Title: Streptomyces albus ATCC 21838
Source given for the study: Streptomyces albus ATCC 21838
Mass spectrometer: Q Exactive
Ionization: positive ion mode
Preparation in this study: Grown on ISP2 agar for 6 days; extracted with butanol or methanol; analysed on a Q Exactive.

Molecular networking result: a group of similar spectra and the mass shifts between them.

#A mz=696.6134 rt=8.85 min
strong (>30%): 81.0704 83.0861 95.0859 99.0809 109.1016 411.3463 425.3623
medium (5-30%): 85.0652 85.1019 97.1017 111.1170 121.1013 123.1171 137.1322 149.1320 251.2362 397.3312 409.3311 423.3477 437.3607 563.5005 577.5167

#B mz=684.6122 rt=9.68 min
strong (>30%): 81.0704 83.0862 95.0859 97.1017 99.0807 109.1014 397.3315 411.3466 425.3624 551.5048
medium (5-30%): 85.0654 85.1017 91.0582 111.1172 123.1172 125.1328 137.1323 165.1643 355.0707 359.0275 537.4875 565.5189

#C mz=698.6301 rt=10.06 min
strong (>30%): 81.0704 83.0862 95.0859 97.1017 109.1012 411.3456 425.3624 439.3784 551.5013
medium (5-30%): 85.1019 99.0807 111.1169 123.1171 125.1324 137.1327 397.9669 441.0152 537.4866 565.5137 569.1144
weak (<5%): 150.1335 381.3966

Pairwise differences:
C - B: 14.0178 (+CH2)
A - B: 12.0012 (+C)

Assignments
B: Lipid: TG 38:0 (C41H78O6, [M+NH4]+). Only the total of carbons and double bonds is known.
C: Lipid: TG 39:0 (C42H80O6, [M+NH4]+). Sum composition; the individual chains are not resolved.
A: Peaks explained: 411.3463 C25H47O4+, 95.0859 C7H11+. Level 3: TG 39:1 | C42H78O6 | [M+NH4]+. Only the total of carbons and double bonds is known.
